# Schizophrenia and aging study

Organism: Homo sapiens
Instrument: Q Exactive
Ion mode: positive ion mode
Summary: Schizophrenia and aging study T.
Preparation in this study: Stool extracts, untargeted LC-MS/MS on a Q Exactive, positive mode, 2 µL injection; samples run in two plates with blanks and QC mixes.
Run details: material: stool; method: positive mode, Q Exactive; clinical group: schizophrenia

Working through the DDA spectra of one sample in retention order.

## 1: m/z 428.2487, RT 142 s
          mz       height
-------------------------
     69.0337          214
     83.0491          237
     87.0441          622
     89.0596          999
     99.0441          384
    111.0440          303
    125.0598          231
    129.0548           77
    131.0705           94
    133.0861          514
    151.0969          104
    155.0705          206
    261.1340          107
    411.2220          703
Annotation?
C18H38NO10+; most likely C18H34O10 as [M+NH4]+. No structure assigned. (p = 0.96).
Peak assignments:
  m/z 69.0337 C4H5O+
  m/z 83.0491 C5H7O+
  m/z 87.0441 C4H7O2+
  m/z 89.0596 C4H9O2+
  m/z 99.0441 C5H7O2+
  m/z 111.0440 C6H7O2+
  m/z 125.0598 C7H9O2+
  m/z 129.0548 C6H9O3+
  m/z 131.0705 C6H11O3+
  m/z 133.0861 C6H13O3+
  m/z 151.0969 C6H15O4+
  m/z 155.0705 C8H11O3+
  m/z 411.2220 C18H35O10+ (loss of NH3)

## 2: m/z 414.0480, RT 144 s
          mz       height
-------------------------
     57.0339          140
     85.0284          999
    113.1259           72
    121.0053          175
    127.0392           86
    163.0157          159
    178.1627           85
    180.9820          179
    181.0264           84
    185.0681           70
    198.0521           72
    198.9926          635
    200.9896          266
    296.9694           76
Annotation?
[M+NH4]+ of C12H19Cl3O8: Sucralose, OCC1OC(OC2(CCl)OC(CCl)C(O)C2O)C(O)C(O)C1Cl, or an isomer much like it. Likely class: Organooxygen compounds. (p = 0.95).
Candidates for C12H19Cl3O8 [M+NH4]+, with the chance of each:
  Sucralose, OCC1OC(OC2(CCl)OC(CCl)C(O)C2O)C(O)C(O)C1Cl (0.22)
  OCC1OC(CCl)(OC2OC(CCl)C(Cl)C(O)C2O)C(O)C1O (0.21)
  OC1C(CCl)OC(OC2(CCl)OC(CCl)C(O)C2O)C(O)C1O (0.18)
  OCC1(OC2OC(CCl)C(Cl)C(O)C2O)OC(CCl)C(O)C1O (0.13)
  CC1(OC2OC(CO)C(Cl)C(O)C2O)OC(C(Cl)Cl)C(O)C1O (0.09)
  other (0.17)
Peak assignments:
  m/z 57.0339 C3H5O+
  m/z 85.0284 C4H5O2+
  m/z 121.0053 C4H6ClO2+
  m/z 127.0392 C6H7O3+
  m/z 163.0157 C6H8ClO3+
  m/z 180.9820 C6H7Cl2O2+
  m/z 181.0264 C6H10ClO4+
  m/z 198.0521 C6H13ClNO4+
  m/z 198.9926 C6H9Cl2O3+
  m/z 296.9694 C7H12Cl3O6+

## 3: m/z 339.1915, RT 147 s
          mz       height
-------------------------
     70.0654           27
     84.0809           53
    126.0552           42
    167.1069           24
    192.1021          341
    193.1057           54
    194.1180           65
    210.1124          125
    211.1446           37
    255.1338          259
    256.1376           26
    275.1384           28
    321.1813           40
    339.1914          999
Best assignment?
Best ion formula, uncertain: C17H27N2O5+. (p = 0.51).
Peak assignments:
  m/z 70.0654 C4H8N+
  m/z 84.0809 C5H10N+
  m/z 126.0552 C6H8NO2+
  m/z 167.1069 C10H15O2+
  m/z 192.1021 C11H14NO2+
  m/z 194.1180 C11H16NO2+
  m/z 210.1124 C11H16NO3+
  m/z 211.1446 C11H19N2O2+
  m/z 255.1338 C12H19N2O4+ (loss of C5H8O)
  m/z 275.1384 C15H19N2O3+ (loss of C2H8O2)
  m/z 321.1813 C17H25N2O4+ (loss of H2O)
  m/z 339.1914 C17H27N2O5+ (precursor)

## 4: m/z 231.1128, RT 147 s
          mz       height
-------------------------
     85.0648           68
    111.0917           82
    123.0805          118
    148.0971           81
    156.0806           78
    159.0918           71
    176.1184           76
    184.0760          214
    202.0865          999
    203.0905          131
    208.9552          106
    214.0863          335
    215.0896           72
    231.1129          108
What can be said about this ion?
C13H15N2O2+; most likely C13H14N2O2 as [M+H]+. No structure assigned. (p = 0.96).
Candidates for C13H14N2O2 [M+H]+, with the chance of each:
  CC1(C(=O)O)NCCc2c1[nH]c1ccccc21 (0.21)
  2-{1H,2H,3H,4H,9H-pyrido[3,4-b]indol-1-yl}acetic acid, O=C(O)CC1NCCc2c1[nH]c1ccccc21 (0.14)
  CC1NCC(C(=O)O)c2c1[nH]c1ccccc21 (0.09)
  other (0.56)
Peak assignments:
  m/z 85.0648 C5H9O+
  m/z 111.0917 C6H11N2+
  m/z 123.0805 C8H11O+
  m/z 156.0806 C11H10N+ (loss of C2H5NO2)
  m/z 159.0918 C10H11N2+ (loss of C3H4O2)
  m/z 184.0760 C12H10NO+ (loss of CH5NO)
  m/z 202.0865 C12H12NO2+ (loss of CH3N)
  m/z 214.0863 C13H12NO2+ (loss of NH3)
  m/z 231.1129 C13H15N2O2+ (precursor)

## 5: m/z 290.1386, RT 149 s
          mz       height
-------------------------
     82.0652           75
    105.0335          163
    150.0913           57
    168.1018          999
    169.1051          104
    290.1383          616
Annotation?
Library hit: Benzoylecgonine; C16H19NO4; [M+H]+; CN1C2CCC1C(C(=O)O)C(OC(=O)c1ccccc1)C2. Belongs to Benzenoids > Benzene and substituted derivatives.
Peak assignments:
  m/z 82.0652 C5H8N+
  m/z 105.0335 C7H5O+ benzoyl
  m/z 150.0913 C9H12NO+
  m/z 168.1018 C9H14NO2+
  m/z 290.1383 C16H20NO4+ (precursor)

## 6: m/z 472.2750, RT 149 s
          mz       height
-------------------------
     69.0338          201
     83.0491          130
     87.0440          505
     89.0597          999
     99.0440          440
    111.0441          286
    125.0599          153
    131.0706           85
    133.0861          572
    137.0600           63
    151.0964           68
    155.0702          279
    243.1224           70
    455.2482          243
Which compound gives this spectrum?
C20H42NO11+; most likely C20H38O11 as [M+NH4]+. No structure assigned. (p = 0.97).
Candidates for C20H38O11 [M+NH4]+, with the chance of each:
  OCCOCCOCCOCCOC1COC2C(OCCOCCOCCO)COC12 (in silico) (0.12)
  OCCOCCOCCOCCOC=COC=COCCOCCOCCOCCO (in silico) (0.03)
  other (0.85)
Peak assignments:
  m/z 69.0338 C4H5O+
  m/z 83.0491 C5H7O+
  m/z 87.0440 C4H7O2+
  m/z 89.0597 C4H9O2+
  m/z 99.0440 C5H7O2+
  m/z 111.0441 C6H7O2+
  m/z 125.0599 C7H9O2+
  m/z 131.0706 C6H11O3+
  m/z 133.0861 C6H13O3+
  m/z 137.0600 C8H9O2+
  m/z 151.0964 C6H15O4+
  m/z 155.0702 C8H11O3+
  m/z 243.1224 C12H19O5+
  m/z 455.2482 C20H39O11+ (loss of NH3)

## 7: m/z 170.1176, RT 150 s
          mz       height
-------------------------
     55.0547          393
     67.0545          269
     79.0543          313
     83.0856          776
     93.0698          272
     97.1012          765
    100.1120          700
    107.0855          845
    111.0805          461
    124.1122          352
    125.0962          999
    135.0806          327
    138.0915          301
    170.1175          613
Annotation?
Composition C9H16NO2+; not identified further. Possibly formed in the source. (p = 1.00).
Peak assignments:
  m/z 55.0547 C4H7+
  m/z 67.0545 C5H7+
  m/z 79.0543 C6H7+ (loss of C3H9NO2)
  m/z 83.0856 C6H11+ (loss of C3H5NO2)
  m/z 93.0698 C7H9+ (loss of C2H7NO2)
  m/z 97.1012 C7H13+ (loss of C2H3NO2)
  m/z 100.1120 C6H14N+ (loss of C3H2O2)
  m/z 107.0855 C8H11+ (loss of CH5NO2)
  m/z 111.0805 C7H11O+ (loss of C2H5NO)
  m/z 124.1122 C8H14N+ (loss of CH2O2)
  m/z 125.0962 C8H13O+ (loss of CH3NO)
  m/z 135.0806 C9H11O+ (loss of H2O + NH3)
  m/z 138.0915 C8H12NO+ (loss of CH4O)
  m/z 170.1175 C9H16NO2+ (precursor)

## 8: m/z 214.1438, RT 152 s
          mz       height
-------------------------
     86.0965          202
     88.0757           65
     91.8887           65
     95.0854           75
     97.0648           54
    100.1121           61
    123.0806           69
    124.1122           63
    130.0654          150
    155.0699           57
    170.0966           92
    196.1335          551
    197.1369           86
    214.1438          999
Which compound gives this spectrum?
Composition C11H20NO3+; not identified further. (p = 0.94).
Peak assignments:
  m/z 86.0965 C5H12N+
  m/z 88.0757 C4H10NO+
  m/z 95.0854 C7H11+
  m/z 97.0648 C6H9O+
  m/z 100.1121 C6H14N+
  m/z 123.0806 C8H11O+ (loss of C3H9NO2)
  m/z 124.1122 C8H14N+ (loss of C3H6O3)
  m/z 130.0654 C9H8N+ (loss of C2H12O3)
  m/z 155.0699 C8H11O3+ (loss of C3H9N)
  m/z 196.1335 C11H18NO2+ (loss of H2O)
  m/z 214.1438 C11H20NO3+ (precursor)

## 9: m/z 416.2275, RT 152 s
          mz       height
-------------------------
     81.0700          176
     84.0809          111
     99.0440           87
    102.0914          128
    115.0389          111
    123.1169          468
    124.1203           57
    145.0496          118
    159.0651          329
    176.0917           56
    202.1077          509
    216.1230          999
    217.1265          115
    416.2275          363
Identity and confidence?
C20H34NO8+; most likely C20H33NO8 as [M+H]+. No structure assigned. (p = 0.94).
Peak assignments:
  m/z 81.0700 C6H9+
  m/z 84.0809 C5H10N+
  m/z 99.0440 C5H7O2+
  m/z 102.0914 C5H12NO+
  m/z 115.0389 C5H7O3+
  m/z 123.1169 C9H15+
  m/z 145.0496 C6H9O4+
  m/z 159.0651 C7H11O4+
  m/z 176.0917 C7H14NO4+
  m/z 202.1077 C9H16NO4+
  m/z 216.1230 C10H18NO4+
  m/z 416.2275 C20H34NO8+ (precursor)

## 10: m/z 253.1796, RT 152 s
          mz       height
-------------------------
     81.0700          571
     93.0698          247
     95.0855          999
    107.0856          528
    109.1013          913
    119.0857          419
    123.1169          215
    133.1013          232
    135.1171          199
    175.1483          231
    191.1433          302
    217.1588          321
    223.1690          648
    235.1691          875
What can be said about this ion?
Level 3: related to the [M+H-H2O]+ ion of 5-hydroxyculmorin, CC1(C)C(O)CCC2(C)C3C(O)CC2(C)C(O)C31, with +O (+15.9949 Da). That gives C15H25O3+. Treat the relationship as a lead only.
Peak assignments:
  m/z 81.0700 C6H9+
  m/z 93.0698 C7H9+
  m/z 95.0855 C7H11+
  m/z 107.0856 C8H11+
  m/z 109.1013 C8H13+
  m/z 119.0857 C9H11+
  m/z 123.1169 C9H15+
  m/z 133.1013 C10H13+
  m/z 135.1171 C10H15+
  m/z 175.1483 C13H19+ (loss of C2H6O3)
  m/z 191.1433 C13H19O+ (loss of C2H6O2)
  m/z 217.1588 C15H21O+ (loss of 2 H2O)
  m/z 235.1691 C15H23O2+ (loss of H2O)

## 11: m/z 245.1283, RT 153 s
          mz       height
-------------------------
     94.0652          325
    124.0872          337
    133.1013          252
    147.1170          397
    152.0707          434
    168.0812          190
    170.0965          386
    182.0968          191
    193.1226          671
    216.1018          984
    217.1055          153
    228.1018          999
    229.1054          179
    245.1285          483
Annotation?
Composition C14H17N2O2+; not identified further. (p = 1.00).
Peak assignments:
  m/z 94.0652 C6H8N+
  m/z 133.1013 C10H13+
  m/z 147.1170 C11H15+ (loss of C3H2N2O2)
  m/z 152.0707 C8H10NO2+ (loss of C6H7N)
  m/z 168.0812 C12H10N+ (loss of C2H7NO2)
  m/z 170.0965 C12H12N+ (loss of C2H5NO2)
  m/z 182.0968 C13H12N+ (loss of CH5NO2)
  m/z 216.1018 C13H14NO2+ (loss of CH3N)
  m/z 228.1018 C14H14NO2+ (loss of NH3)
  m/z 245.1285 C14H17N2O2+ (precursor)

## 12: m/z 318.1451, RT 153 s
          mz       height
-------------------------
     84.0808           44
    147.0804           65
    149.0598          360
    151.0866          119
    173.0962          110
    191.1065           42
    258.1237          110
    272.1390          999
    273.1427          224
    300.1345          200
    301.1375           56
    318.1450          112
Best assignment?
Composition C16H20N3O4+; not identified further. (p = 0.99).
Peak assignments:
  m/z 84.0808 C5H10N+
  m/z 147.0804 C10H11O+
  m/z 149.0598 C9H9O2+
  m/z 151.0866 C8H11N2O+
  m/z 173.0962 C12H13O+
  m/z 191.1065 C12H15O2+
  m/z 258.1237 C14H16N3O2+ (loss of C2H4O2)
  m/z 272.1390 C15H18N3O2+ (loss of CH2O2)
  m/z 300.1345 C16H18N3O3+ (loss of H2O)
  m/z 318.1450 C16H20N3O4+ (precursor)

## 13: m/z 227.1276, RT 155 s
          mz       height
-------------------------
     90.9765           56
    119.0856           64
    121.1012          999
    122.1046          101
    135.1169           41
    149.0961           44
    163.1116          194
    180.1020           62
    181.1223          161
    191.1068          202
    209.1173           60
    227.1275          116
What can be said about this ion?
C12H19O4+; most likely C12H18O4 as [M+H]+. No structure assigned. (p = 0.93).
Candidates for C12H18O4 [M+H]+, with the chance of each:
  O=C(O)CC1CCC2C(CC(=O)O)CCC12 (0.12)
  2-[3-(carboxymethyl)-2-bicyclo[2.2.2]octanyl]acetic acid, O=C(O)CC1C2CCC(CC2)C1CC(=O)O (0.06)
  other (0.82)
Peak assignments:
  m/z 119.0856 C9H11+
  m/z 121.1012 C9H13+
  m/z 135.1169 C10H15+ (loss of C2H4O4)
  m/z 149.0961 C10H13O+ (loss of C2H6O3)
  m/z 163.1116 C11H15O+ (loss of CH2O2 + H2O)
  m/z 181.1223 C11H17O2+ (loss of CH2O2)
  m/z 191.1068 C12H15O2+ (loss of 2 H2O)
  m/z 209.1173 C12H17O3+ (loss of H2O)
  m/z 227.1275 C12H19O4+ (precursor)

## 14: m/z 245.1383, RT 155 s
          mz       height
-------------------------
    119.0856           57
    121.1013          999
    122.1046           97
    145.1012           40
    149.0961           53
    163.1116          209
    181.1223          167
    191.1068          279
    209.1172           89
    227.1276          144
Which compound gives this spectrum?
C12H21O5+; most likely C12H20O5 as [M+H]+. No structure assigned. (p = 0.99).
Peak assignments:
  m/z 119.0856 C9H11+
  m/z 121.1013 C9H13+
  m/z 145.1012 C11H13+
  m/z 149.0961 C10H13O+ (loss of C2H8O4)
  m/z 163.1116 C11H15O+ (loss of CH6O4)
  m/z 181.1223 C11H17O2+ (loss of CH2O2 + H2O)
  m/z 191.1068 C12H15O2+ (loss of 3 H2O)
  m/z 209.1172 C12H17O3+ (loss of 2 H2O)
  m/z 227.1276 C12H19O4+ (loss of H2O)

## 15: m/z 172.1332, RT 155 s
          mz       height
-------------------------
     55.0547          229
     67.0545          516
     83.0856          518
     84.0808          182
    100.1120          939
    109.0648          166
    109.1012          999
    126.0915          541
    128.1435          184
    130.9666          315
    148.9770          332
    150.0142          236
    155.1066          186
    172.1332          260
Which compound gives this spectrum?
Composition C9H18NO2+; not identified further. (p = 1.00).
Peak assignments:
  m/z 55.0547 C4H7+
  m/z 67.0545 C5H7+
  m/z 83.0856 C6H11+ (loss of C3H7NO2)
  m/z 109.0648 C7H9O+ (loss of C2H9NO)
  m/z 109.1012 C8H13+ (loss of CH5NO2)
  m/z 155.1066 C9H15O2+ (loss of NH3)
  m/z 172.1332 C9H18NO2+ (precursor)

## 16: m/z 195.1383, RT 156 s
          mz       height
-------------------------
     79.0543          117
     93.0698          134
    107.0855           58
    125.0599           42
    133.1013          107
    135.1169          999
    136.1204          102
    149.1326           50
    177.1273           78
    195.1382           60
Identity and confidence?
Composition C12H19O2+; not identified further. (p = 1.00).
Peak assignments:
  m/z 79.0543 C6H7+
  m/z 93.0698 C7H9+
  m/z 107.0855 C8H11+ (loss of C4H8O2)
  m/z 125.0599 C7H9O2+ (loss of C5H10)
  m/z 133.1013 C10H13+ (loss of C2H6O2)
  m/z 135.1169 C10H15+ (loss of C2H4O2)
  m/z 149.1326 C11H17+ (loss of CH2O2)
  m/z 177.1273 C12H17O+ (loss of H2O)
  m/z 195.1382 C12H19O2+ (precursor)

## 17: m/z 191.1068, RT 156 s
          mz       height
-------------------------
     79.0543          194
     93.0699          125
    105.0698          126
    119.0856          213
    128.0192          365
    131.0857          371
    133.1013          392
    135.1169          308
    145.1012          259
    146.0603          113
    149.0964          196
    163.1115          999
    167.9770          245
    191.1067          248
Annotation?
Best ion formula, uncertain: C12H15O2+. (p = 0.79).
Peak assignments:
  m/z 79.0543 C6H7+
  m/z 93.0699 C7H9+ (loss of C5H6O2)
  m/z 105.0698 C8H9+ (loss of C4H6O2)
  m/z 119.0856 C9H11+ (loss of C3H4O2)
  m/z 131.0857 C10H11+ (loss of C2H4O2)
  m/z 133.1013 C10H13+ (loss of C2H2O2)
  m/z 135.1169 C10H15+ (loss of C2O2)
  m/z 145.1012 C11H13+ (loss of CH2O2)
  m/z 149.0964 C10H13O+ (loss of C2H2O)
  m/z 163.1115 C11H15O+ (loss of CO)
  m/z 191.1067 C12H15O2+ (precursor)

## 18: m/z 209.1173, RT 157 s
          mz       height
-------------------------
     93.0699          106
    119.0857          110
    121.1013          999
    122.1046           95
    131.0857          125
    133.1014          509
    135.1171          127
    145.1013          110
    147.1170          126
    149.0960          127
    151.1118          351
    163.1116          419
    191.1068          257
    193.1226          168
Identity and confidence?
C12H17O3+; most likely C12H16O3 as [M+H]+. No structure assigned. (p = 0.81).
Peak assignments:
  m/z 93.0699 C7H9+
  m/z 119.0857 C9H11+ (loss of C3H6O3)
  m/z 121.1013 C9H13+ (loss of C3H4O3)
  m/z 131.0857 C10H11+ (loss of C2H6O3)
  m/z 133.1014 C10H13+ (loss of C2H4O3)
  m/z 135.1171 C10H15+ (loss of C2H2O3)
  m/z 145.1013 C11H13+ (loss of CH2O2 + H2O)
  m/z 147.1170 C11H15+ (loss of CH2O3)
  m/z 149.0960 C10H13O+ (loss of C2H4O2)
  m/z 151.1118 C10H15O+ (loss of C2H2O2)
  m/z 163.1116 C11H15O+ (loss of CH2O2)
  m/z 191.1068 C12H15O2+ (loss of H2O)

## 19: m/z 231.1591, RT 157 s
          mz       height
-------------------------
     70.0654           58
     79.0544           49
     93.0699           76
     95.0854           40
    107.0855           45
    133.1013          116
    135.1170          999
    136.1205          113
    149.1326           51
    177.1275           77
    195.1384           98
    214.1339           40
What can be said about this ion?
C12H23O4+; most likely C12H22O4 as [M+H]+. No structure assigned. (p = 0.96).
Peak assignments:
  m/z 79.0544 C6H7+
  m/z 93.0699 C7H9+
  m/z 95.0854 C7H11+
  m/z 107.0855 C8H11+
  m/z 133.1013 C10H13+ (loss of C2H10O4)
  m/z 135.1170 C10H15+ (loss of C2H8O4)
  m/z 149.1326 C11H17+ (loss of CH6O4)
  m/z 177.1275 C12H17O+ (loss of 3 H2O)
  m/z 195.1384 C12H19O2+ (loss of 2 H2O)

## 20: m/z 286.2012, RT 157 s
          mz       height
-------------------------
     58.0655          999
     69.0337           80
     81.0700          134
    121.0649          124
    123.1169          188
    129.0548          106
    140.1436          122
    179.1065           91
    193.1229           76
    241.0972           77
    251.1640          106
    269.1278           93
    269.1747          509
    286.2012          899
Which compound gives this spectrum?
Composition C15H28NO4+; not identified further. (p = 0.98).
Peak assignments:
  m/z 69.0337 C4H5O+
  m/z 81.0700 C6H9+
  m/z 121.0649 C8H9O+
  m/z 123.1169 C9H15+
  m/z 129.0548 C6H9O3+
  m/z 193.1229 C12H17O2+ (loss of C3H11NO2)
  m/z 251.1640 C15H23O3+ (loss of H2O + NH3)
  m/z 269.1747 C15H25O4+ (loss of NH3)
  m/z 286.2012 C15H28NO4+ (precursor)

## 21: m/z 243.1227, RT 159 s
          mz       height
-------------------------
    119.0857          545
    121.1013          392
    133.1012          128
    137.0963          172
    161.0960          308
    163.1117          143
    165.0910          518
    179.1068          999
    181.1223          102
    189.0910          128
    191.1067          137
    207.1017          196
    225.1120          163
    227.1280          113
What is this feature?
Composition C12H19O5+; not identified further. (p = 1.00).
Peak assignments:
  m/z 119.0857 C9H11+
  m/z 121.1013 C9H13+
  m/z 133.1012 C10H13+
  m/z 137.0963 C9H13O+
  m/z 161.0960 C11H13O+ (loss of CH6O4)
  m/z 163.1117 C11H15O+ (loss of CH4O4)
  m/z 165.0910 C10H13O2+ (loss of C2H6O3)
  m/z 179.1068 C11H15O2+ (loss of CH2O2 + H2O)
  m/z 181.1223 C11H17O2+ (loss of CH2O3)
  m/z 189.0910 C12H13O2+ (loss of 3 H2O)
  m/z 207.1017 C12H15O3+ (loss of 2 H2O)
  m/z 225.1120 C12H17O4+ (loss of H2O)

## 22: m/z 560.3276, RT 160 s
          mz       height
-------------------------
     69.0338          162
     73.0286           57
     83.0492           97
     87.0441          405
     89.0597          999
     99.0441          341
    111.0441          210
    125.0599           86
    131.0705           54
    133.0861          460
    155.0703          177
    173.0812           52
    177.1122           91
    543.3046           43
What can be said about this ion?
C24H50NO13+; most likely C24H46O13 as [M+NH4]+. No structure assigned. (p = 0.98).
Peak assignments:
  m/z 69.0338 C4H5O+
  m/z 73.0286 C3H5O2+
  m/z 83.0492 C5H7O+
  m/z 87.0441 C4H7O2+
  m/z 89.0597 C4H9O2+
  m/z 99.0441 C5H7O2+
  m/z 111.0441 C6H7O2+
  m/z 125.0599 C7H9O2+
  m/z 131.0705 C6H11O3+
  m/z 133.0861 C6H13O3+
  m/z 155.0703 C8H11O3+
  m/z 173.0812 C8H13O4+
  m/z 177.1122 C8H17O4+

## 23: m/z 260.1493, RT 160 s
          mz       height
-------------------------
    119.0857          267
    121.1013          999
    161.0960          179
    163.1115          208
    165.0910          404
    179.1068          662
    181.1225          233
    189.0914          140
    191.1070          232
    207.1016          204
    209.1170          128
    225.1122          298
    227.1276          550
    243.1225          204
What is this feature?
Composition C12H22NO5+; not identified further. (p = 1.00).
Peak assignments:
  m/z 119.0857 C9H11+
  m/z 121.1013 C9H13+
  m/z 161.0960 C11H13O+ (loss of CH9NO4)
  m/z 163.1115 C11H15O+ (loss of CH7NO4)
  m/z 165.0910 C10H13O2+ (loss of C2H9NO3)
  m/z 179.1068 C11H15O2+ (loss of CH7NO3)
  m/z 181.1225 C11H17O2+ (loss of CH5NO3)
  m/z 189.0914 C12H13O2+ (loss of H9NO3)
  m/z 207.1016 C12H15O3+ (loss of 2 H2O + NH3)
  m/z 225.1122 C12H17O4+ (loss of H2O + NH3)
  m/z 243.1225 C12H19O5+ (loss of NH3)

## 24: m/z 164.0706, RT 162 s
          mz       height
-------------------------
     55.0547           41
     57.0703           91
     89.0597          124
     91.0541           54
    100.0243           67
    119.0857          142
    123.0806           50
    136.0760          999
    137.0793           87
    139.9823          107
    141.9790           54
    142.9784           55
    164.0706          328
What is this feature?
Composition C9H10NO2+; not identified further. (p = 1.00).
Candidates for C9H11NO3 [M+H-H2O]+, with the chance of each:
  Tyrosine, NC(Cc1ccc(O)cc1)C(=O)O (0.15)
  other (0.85)
Peak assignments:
  m/z 55.0547 C4H7+
  m/z 91.0541 C7H7+ (loss of C2H3NO2)
  m/z 136.0760 C8H10NO+ (loss of CO)
  m/z 164.0706 C9H10NO2+ (precursor)

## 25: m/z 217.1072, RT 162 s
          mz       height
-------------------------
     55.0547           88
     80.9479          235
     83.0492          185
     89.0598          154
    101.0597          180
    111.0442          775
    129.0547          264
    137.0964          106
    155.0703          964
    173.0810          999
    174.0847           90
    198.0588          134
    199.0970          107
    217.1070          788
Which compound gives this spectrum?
Composition C10H17O5+; not identified further. (p = 0.99).
Peak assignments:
  m/z 55.0547 C4H7+
  m/z 83.0492 C5H7O+
  m/z 89.0598 C4H9O2+
  m/z 101.0597 C5H9O2+
  m/z 111.0442 C6H7O2+
  m/z 129.0547 C6H9O3+ (loss of C4H8O2)
  m/z 137.0964 C9H13O+ (loss of CH4O4)
  m/z 155.0703 C8H11O3+ (loss of C2H6O2)
  m/z 173.0810 C8H13O4+ (loss of C2H4O)
  m/z 199.0970 C10H15O4+ (loss of H2O)
  m/z 217.1070 C10H17O5+ (precursor)

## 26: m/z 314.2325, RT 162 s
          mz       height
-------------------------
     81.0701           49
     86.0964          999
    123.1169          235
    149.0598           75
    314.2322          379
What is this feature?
Composition C17H32NO4+; not identified further. (p = 0.96).
Peak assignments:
  m/z 81.0701 C6H9+
  m/z 86.0964 C5H12N+
  m/z 123.1169 C9H15+
  m/z 149.0598 C9H9O2+
  m/z 314.2322 C17H32NO4+ (precursor)

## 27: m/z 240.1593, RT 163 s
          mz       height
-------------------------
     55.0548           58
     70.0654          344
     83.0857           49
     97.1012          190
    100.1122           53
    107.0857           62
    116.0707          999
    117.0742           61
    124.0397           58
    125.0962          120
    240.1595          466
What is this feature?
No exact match. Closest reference: 3-hydroxylauroyl proline, CCCCCCCCCC(O)CC(=O)N1CCCC1C(=O)O ([M+H-H2O]+ 296.2220), shifted by -56.0626 (-C4H8). Ion formula C13H22NO3+. Treat the relationship as a lead only.
Peak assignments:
  m/z 55.0548 C4H7+
  m/z 70.0654 C4H8N+
  m/z 83.0857 C6H11+
  m/z 97.1012 C7H13+
  m/z 107.0857 C8H11+
  m/z 116.0707 C5H10NO2+
  m/z 125.0962 C8H13O+
  m/z 240.1595 C13H22NO3+ (precursor)

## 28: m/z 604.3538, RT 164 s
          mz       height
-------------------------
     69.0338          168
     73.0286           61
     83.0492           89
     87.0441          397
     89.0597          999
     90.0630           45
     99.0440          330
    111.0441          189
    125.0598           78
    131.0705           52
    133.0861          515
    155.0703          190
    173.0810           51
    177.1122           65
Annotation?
C26H54NO14+; most likely C26H50O14 as [M+NH4]+. No structure assigned. (p = 0.96).
Peak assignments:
  m/z 69.0338 C4H5O+
  m/z 73.0286 C3H5O2+
  m/z 83.0492 C5H7O+
  m/z 87.0441 C4H7O2+
  m/z 89.0597 C4H9O2+
  m/z 99.0440 C5H7O2+
  m/z 111.0441 C6H7O2+
  m/z 125.0598 C7H9O2+
  m/z 131.0705 C6H11O3+
  m/z 133.0861 C6H13O3+
  m/z 155.0703 C8H11O3+
  m/z 173.0810 C8H13O4+
  m/z 177.1122 C8H17O4+

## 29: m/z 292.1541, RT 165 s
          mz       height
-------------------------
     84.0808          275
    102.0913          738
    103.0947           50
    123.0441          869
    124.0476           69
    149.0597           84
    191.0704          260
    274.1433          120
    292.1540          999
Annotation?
Composition C16H22NO4+; not identified further. (p = 0.99).
Peak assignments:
  m/z 84.0808 C5H10N+
  m/z 102.0913 C5H12NO+
  m/z 123.0441 C7H7O2+
  m/z 149.0597 C9H9O2+
  m/z 191.0704 C11H11O3+
  m/z 274.1433 C16H20NO3+ (loss of H2O)
  m/z 292.1540 C16H22NO4+ (precursor)

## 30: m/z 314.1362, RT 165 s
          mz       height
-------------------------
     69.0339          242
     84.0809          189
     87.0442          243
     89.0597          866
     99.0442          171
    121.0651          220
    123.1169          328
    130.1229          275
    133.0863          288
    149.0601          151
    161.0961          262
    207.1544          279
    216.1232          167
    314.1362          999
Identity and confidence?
Composition C16H21NNaO4+; not identified further. This ion alone may not settle the call. (p = 0.97).
Peak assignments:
  m/z 69.0339 C4H5O+
  m/z 84.0809 C5H10N+
  m/z 87.0442 C4H7O2+
  m/z 99.0442 C5H7O2+
  m/z 121.0651 C8H9O+
  m/z 123.1169 C9H15+
  m/z 130.1229 C7H16NO+
  m/z 149.0601 C9H9O2+
  m/z 161.0961 C11H13O+
  m/z 216.1232 C10H18NO4+ (loss of C6H3Na)
  m/z 314.1362 C16H21NNaO4+ (precursor)

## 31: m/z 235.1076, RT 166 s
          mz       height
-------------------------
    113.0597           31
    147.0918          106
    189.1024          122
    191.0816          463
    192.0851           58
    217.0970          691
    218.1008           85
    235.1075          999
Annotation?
Composition C12H15N2O3+; not identified further. (p = 1.00).
Peak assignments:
  m/z 113.0597 C6H9O2+
  m/z 147.0918 C9H11N2+ (loss of C3H4O3)
  m/z 189.1024 C11H13N2O+ (loss of CH2O2)
  m/z 191.0816 C10H11N2O2+ (loss of C2H4O)
  m/z 217.0970 C12H13N2O2+ (loss of H2O)
  m/z 235.1075 C12H15N2O3+ (precursor)

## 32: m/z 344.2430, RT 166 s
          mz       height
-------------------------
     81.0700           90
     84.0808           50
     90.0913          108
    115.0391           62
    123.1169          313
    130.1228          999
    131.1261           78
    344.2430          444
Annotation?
C18H34NO5+; most likely C18H33NO5 as [M+H]+. No structure assigned. (p = 0.93).
Peak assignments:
  m/z 81.0700 C6H9+
  m/z 84.0808 C5H10N+
  m/z 90.0913 C4H12NO+
  m/z 115.0391 C5H7O3+
  m/z 123.1169 C9H15+
  m/z 130.1228 C7H16NO+
  m/z 344.2430 C18H34NO5+ (precursor)

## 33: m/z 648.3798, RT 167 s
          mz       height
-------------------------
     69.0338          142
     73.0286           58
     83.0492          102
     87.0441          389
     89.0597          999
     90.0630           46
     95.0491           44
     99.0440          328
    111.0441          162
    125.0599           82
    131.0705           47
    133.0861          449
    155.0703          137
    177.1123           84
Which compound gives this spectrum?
C28H58NO15+; most likely C28H54O15 as [M+NH4]+. No structure assigned. (p = 0.95).
Candidates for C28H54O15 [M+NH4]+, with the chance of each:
  OCCOCCOCCOCCOCCOCCOC1COC2C(OCCOCCOCCOCCOCCO)COC12 (in silico) (0.14)
  other (0.86)
Peak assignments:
  m/z 69.0338 C4H5O+
  m/z 73.0286 C3H5O2+
  m/z 83.0492 C5H7O+
  m/z 87.0441 C4H7O2+
  m/z 89.0597 C4H9O2+
  m/z 95.0491 C6H7O+
  m/z 99.0440 C5H7O2+
  m/z 111.0441 C6H7O2+
  m/z 125.0599 C7H9O2+
  m/z 131.0705 C6H11O3+
  m/z 133.0861 C6H13O3+
  m/z 155.0703 C8H11O3+
  m/z 177.1123 C8H17O4+
